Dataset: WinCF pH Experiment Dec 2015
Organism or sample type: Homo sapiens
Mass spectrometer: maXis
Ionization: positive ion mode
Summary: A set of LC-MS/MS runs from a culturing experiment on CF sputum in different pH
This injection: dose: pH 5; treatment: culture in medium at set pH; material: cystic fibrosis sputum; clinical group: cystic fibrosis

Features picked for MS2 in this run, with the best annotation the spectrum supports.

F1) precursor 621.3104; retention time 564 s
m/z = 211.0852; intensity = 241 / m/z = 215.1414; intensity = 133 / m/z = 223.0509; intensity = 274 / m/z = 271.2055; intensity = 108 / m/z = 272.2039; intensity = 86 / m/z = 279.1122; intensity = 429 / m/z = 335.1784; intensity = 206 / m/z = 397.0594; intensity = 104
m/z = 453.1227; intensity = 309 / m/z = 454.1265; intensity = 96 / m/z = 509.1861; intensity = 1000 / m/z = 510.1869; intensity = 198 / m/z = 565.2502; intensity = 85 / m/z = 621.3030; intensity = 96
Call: C33H51O7P2+; most likely C33H50O7P2 as [M+H]+. No structure assigned. (p = 0.96).
Structure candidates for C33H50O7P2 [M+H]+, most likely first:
- CC(C)(C)c1ccc(OP2OCC3(CO2)COP(=O)(Oc2ccc(C(C)(C)C)cc2C(C)(C)C)OC3)c(C(C)(C)C)c1: 0.45
- something else: 0.55
Annotated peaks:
- 215.1414: C15H19O+
- 223.0509: C11H12O3P+
- 271.2055: C19H27O+
- 335.1784: C26H23+
- 397.0594: C17H19O7P2+
- 453.1227: C21H27O7P2+ (loss of C12H24)
- 509.1861: C25H35O7P2+ (loss of C8H16)
- 621.3030: precursor

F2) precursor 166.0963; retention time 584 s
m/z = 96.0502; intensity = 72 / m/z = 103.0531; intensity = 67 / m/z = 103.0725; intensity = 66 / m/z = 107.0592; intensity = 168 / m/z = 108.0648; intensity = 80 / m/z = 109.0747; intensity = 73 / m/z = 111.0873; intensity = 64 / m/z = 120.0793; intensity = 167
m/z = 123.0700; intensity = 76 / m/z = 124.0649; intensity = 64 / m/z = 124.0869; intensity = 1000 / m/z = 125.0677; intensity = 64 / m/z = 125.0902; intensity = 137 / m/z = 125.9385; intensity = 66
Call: C8H12N3O+; most likely C8H11N3O as [M+H]+. No structure assigned. (p = 0.93).
Structure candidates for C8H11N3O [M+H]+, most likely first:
- N-(4,6-dimethylpyrimidin-2-yl)acetamide, CC(=O)Nc1nc(C)cc(C)n1: 0.18
- something else: 0.82
Annotated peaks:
- 107.0592: C6H7N2+ (loss of C2H5NO)
- 109.0747: C6H9N2+ (loss of C2H3NO)
- 124.0869: C6H10N3+ (loss of C2H2O)

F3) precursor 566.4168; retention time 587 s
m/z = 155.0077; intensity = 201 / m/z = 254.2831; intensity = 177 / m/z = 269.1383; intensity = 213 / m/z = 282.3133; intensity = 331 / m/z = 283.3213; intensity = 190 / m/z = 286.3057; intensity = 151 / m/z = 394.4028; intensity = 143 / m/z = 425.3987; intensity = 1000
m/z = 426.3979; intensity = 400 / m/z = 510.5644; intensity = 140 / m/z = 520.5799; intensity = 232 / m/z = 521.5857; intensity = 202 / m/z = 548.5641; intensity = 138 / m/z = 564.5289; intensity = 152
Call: Lipid: LPE 24:0 (C29H60NO7P, [M+H]+).
Annotated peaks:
- 254.2831: C17H36N+
- 282.3133: C19H40N+
- 394.4028: C26H52NO+ (loss of C3H9O6P)
- 425.3987: C27H53O3+ (loss of C2H8NO4P)
